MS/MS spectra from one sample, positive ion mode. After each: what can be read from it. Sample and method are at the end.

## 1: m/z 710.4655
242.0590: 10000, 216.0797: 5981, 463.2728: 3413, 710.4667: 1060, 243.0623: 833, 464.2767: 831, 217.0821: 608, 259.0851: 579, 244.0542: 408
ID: No confident match or formula. Eluted at 874 s.

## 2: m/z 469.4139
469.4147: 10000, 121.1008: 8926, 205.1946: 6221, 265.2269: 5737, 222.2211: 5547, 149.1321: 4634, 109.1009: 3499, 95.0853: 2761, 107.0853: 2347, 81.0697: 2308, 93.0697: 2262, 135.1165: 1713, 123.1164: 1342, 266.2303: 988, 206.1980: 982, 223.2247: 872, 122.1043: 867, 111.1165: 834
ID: Likely formula C31H52N2O ([M+H]+, ion C31H53N2O+). Likely class: Prenol lipids. Eluted at 1032 s.
Ranked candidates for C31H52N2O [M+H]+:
  CC(C)=CCCC(C)(NC(=O)NC(C)(CCC=C(C)C)C1CC=C(C)CC1)C1CC=C(C)CC1, p=0.12
  C=C1CCCC2(C)CCC(C(C)C)C(NC(=O)NC3C(C(C)C)CCC4(C)CCCC(=C)C34)C12, p=0.04
  CC1=CCC(C(C)(C)NC(=O)NC(C)(C)C2CC=C(C)CCC=C(C)CC2)CCC(C)=CCC1, p=0.04
  something else, p=0.80
Peak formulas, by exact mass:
  81.0697: C6H9+
  93.0697: C7H9+
  95.0853: C7H11+
  107.0853: C8H11+
  109.1009: C8H13+
  111.1165: C8H15+
  123.1164: C9H15+
  135.1165: C10H15+
  149.1321: C11H17+
  205.1946: C15H25+
  222.2211: C15H28N+
  265.2269: C16H29N2O+
  469.4147: C31H53N2O+ precursor

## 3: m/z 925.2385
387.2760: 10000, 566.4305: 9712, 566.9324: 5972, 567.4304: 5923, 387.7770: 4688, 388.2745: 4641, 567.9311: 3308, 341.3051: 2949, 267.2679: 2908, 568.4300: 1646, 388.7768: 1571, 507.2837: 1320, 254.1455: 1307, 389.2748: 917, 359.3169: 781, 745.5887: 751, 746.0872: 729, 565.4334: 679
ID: No confident match or formula. Eluted at 932 s.

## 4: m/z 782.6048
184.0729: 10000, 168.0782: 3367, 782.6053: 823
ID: Best ion formula, uncertain: C45H85NO7P+. Eluted at 1058 s.
Peak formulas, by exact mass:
  168.0782: C5H15NO3P+
  184.0729: C5H15NO4P+
  782.6053: C45H85NO7P+ precursor

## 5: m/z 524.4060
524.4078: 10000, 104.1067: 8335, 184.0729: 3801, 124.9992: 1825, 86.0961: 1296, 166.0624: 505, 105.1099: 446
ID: Composition C27H59NO6P+; not identified further. Likely class: Glycerophospholipids. Eluted at 759 s.
Peak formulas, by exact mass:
  86.0961: C5H12N+
  104.1067: C5H14NO+
  124.9992: C2H6O4P+
  166.0624: C5H13NO3P+
  184.0729: C5H15NO4P+
  524.4078: C27H59NO6P+ precursor

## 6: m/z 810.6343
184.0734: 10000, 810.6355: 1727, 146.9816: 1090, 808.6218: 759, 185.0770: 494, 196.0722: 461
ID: Composition C47H89NO7P+; not identified further. Likely class: Glycerophospholipids. Eluted at 1092 s.
Peak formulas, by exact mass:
  184.0734: C5H15NO4P+
  196.0722: C6H15NO4P+
  810.6355: C47H89NO7P+ precursor

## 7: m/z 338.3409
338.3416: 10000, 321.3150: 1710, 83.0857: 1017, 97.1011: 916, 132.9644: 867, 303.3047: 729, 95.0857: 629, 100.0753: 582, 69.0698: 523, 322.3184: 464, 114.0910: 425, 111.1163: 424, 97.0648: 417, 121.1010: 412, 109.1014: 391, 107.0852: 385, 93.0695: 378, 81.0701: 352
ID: Likely formula C22H43NO ([M+H]+, ion C22H44NO+). Likely class: Fatty Acyls. Eluted at 1008 s.
Peak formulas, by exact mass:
  69.0698: C5H9+
  81.0701: C6H9+
  83.0857: C6H11+
  93.0695: C7H9+
  95.0857: C7H11+
  97.0648: C6H9O+
  97.1011: C7H13+
  100.0753: C5H10NO+
  107.0852: C8H11+
  109.1014: C8H13+
  111.1163: C8H15+
  114.0910: C6H12NO+
  303.3047: C22H39+
  321.3150: C22H41O+
  338.3416: C22H44NO+ precursor

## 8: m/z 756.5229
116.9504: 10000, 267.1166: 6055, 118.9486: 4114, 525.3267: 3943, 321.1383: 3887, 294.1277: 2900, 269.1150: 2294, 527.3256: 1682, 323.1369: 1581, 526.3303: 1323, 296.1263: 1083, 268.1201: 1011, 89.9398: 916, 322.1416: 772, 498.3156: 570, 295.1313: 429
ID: Not annotated. Eluted at 851 s.

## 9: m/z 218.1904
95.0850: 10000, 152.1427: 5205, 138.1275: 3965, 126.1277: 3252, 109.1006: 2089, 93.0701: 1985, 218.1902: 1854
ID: Best ion formula, uncertain: C15H24N+. Eluted at 1074 s.
Peak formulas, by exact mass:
  93.0701: C7H9+
  95.0850: C7H11+
  109.1006: C8H13+
  126.1277: C8H16N+
  138.1275: C9H16N+
  152.1427: C10H18N+
  218.1902: C15H24N+ precursor

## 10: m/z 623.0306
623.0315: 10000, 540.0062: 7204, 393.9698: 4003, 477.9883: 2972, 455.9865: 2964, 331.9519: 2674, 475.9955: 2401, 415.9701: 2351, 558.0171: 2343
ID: Unassigned. Eluted at 749 s.

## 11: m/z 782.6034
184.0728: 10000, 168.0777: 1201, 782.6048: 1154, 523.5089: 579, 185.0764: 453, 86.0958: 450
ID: Best ion formula, uncertain: C45H85NO7P+. Eluted at 938 s.
Peak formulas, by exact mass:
  86.0958: C5H12N+
  168.0777: C5H15NO3P+
  184.0728: C5H15NO4P+
  523.5089: C34H67O3+
  782.6048: C45H85NO7P+ precursor

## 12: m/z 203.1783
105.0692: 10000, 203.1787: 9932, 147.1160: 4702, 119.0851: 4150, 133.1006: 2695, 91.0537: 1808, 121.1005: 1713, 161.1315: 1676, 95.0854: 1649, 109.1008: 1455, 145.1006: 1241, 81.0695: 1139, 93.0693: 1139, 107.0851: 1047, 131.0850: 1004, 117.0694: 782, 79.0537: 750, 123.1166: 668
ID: Composition C15H23+; not identified further. Eluted at 704 s.
Peak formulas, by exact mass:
  79.0537: C6H7+
  81.0695: C6H9+
  91.0537: C7H7+
  93.0693: C7H9+
  95.0854: C7H11+
  105.0692: C8H9+
  107.0851: C8H11+
  109.1008: C8H13+
  117.0694: C9H9+
  119.0851: C9H11+
  123.1166: C9H15+
  131.0850: C10H11+
  133.1006: C10H13+
  145.1006: C11H13+
  147.1160: C11H15+
  161.1315: C12H17+
  203.1787: C15H23+ precursor

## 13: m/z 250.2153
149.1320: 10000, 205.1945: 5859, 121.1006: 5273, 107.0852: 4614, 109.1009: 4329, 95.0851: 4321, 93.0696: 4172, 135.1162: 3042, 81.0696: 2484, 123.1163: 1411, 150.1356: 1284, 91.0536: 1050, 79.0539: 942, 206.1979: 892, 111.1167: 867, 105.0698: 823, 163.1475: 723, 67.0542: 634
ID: Composition C16H28NO+; not identified further. Likely class: Prenol lipids. Eluted at 594 s.
Peak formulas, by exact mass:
  67.0542: C5H7+
  79.0539: C6H7+
  81.0696: C6H9+
  91.0536: C7H7+
  93.0696: C7H9+
  95.0851: C7H11+
  105.0698: C8H9+
  107.0852: C8H11+
  109.1009: C8H13+
  111.1167: C8H15+
  123.1163: C9H15+
  135.1162: C10H15+
  149.1320: C11H17+
  163.1475: C12H19+
  205.1945: C15H25+

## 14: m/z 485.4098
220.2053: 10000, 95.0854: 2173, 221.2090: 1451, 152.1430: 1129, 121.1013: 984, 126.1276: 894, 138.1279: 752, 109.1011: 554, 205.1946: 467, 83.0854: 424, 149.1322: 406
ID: Composition C31H53N2O2+; not identified further. Likely class: Prenol lipids. Eluted at 1108 s.
Peak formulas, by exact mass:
  83.0854: C6H11+
  95.0854: C7H11+
  109.1011: C8H13+
  126.1276: C8H16N+
  138.1279: C9H16N+
  149.1322: C11H17+
  152.1430: C10H18N+
  205.1946: C15H25+
  220.2053: C15H26N+

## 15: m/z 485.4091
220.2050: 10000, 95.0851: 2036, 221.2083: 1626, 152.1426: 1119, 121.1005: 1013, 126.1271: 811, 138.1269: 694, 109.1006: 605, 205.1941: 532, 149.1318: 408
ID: Composition C31H53N2O2+; not identified further. Likely class: Prenol lipids. Eluted at 1074 s.
Peak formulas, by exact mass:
  95.0851: C7H11+
  109.1006: C8H13+
  126.1271: C8H16N+
  138.1269: C9H16N+
  149.1318: C11H17+
  152.1426: C10H18N+
  205.1941: C15H25+
  220.2050: C15H26N+

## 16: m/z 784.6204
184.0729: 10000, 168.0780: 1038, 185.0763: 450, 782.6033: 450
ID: Composition C45H87NO7P+; not identified further. Likely class: Glycerophospholipids. Eluted at 1041 s.
Peak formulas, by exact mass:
  168.0780: C5H15NO3P+
  184.0729: C5H15NO4P+

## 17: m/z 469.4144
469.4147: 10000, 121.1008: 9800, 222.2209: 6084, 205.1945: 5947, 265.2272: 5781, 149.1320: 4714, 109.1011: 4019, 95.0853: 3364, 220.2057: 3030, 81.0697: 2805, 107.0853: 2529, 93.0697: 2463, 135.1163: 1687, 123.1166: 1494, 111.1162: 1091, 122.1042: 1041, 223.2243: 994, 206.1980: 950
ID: Likely formula C31H52N2O ([M+H]+, ion C31H53N2O+). Likely class: Prenol lipids. Eluted at 1068 s.
Ranked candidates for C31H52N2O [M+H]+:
  CC(C)=CCCC(C)(NC(=O)NC(C)(CCC=C(C)C)C1CC=C(C)CC1)C1CC=C(C)CC1, p=0.12
  C=C1CCCC2(C)CCC(C(C)C)C(NC(=O)NC3C(C(C)C)CCC4(C)CCCC(=C)C34)C12, p=0.04
  CC1=CCC(C(C)(C)NC(=O)NC(C)(C)C2CC=C(C)CCC=C(C)CC2)CCC(C)=CCC1, p=0.04
  something else, p=0.80
Peak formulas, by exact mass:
  81.0697: C6H9+
  93.0697: C7H9+
  95.0853: C7H11+
  107.0853: C8H11+
  109.1011: C8H13+
  111.1162: C8H15+
  123.1166: C9H15+
  135.1163: C10H15+
  149.1320: C11H17+
  205.1945: C15H25+
  220.2057: C15H26N+
  222.2209: C15H28N+
  265.2272: C16H29N2O+
  469.4147: C31H53N2O+ precursor

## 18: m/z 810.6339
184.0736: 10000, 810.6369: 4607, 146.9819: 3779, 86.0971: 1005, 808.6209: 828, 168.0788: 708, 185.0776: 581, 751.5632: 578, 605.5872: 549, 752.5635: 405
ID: Composition C47H89NO7P+; not identified further. Likely class: Glycerophospholipids. Eluted at 1298 s.
Peak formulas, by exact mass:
  86.0971: C5H12N+
  168.0788: C5H15NO3P+
  184.0736: C5H15NO4P+
  605.5872: C40H77O3+
  751.5632: C44H80O7P+
  810.6369: C47H89NO7P+ precursor

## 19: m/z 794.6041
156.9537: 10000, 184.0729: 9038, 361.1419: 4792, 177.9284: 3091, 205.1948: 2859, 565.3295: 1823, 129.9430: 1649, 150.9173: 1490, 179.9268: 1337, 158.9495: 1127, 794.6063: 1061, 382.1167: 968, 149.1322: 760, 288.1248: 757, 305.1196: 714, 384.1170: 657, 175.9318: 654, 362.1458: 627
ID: Lipid: PC O-38:5 (C46H84NO7P, [M+H]+). Only the total of carbons and double bonds is known. Eluted at 825 s.
Peak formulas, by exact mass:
  149.1322: C11H17+
  156.9537: CH2O7P+
  184.0729: C5H15NO4P+
  205.1948: C15H25+
  794.6063: C46H85NO7P+ precursor

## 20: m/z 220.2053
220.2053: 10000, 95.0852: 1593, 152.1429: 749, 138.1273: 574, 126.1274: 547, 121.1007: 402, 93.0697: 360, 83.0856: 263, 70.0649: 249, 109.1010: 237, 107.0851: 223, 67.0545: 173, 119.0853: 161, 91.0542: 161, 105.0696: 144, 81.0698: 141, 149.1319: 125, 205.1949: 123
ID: Composition C15H26N+; not identified further. Eluted at 1078 s.
Peak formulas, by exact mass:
  67.0545: C5H7+
  70.0649: C4H8N+
  81.0698: C6H9+
  83.0856: C6H11+
  91.0542: C7H7+
  93.0697: C7H9+
  95.0852: C7H11+
  105.0696: C8H9+
  107.0851: C8H11+
  109.1010: C8H13+
  119.0853: C9H11+
  126.1274: C8H16N+
  138.1273: C9H16N+
  149.1319: C11H17+
  152.1429: C10H18N+
  220.2053: C15H26N+ precursor

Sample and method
Species: Dictyonella (sponge)
Study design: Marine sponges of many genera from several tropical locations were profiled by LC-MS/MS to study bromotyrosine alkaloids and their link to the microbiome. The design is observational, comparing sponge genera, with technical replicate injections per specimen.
Sample metadata: extract: dichloromethane-methanol (1:1); setting: Solomon Islands; material: frozen sponge tissue; method: C18 reversed phase, positive ESI, Bruker ImpactII Qq-TOF
Title: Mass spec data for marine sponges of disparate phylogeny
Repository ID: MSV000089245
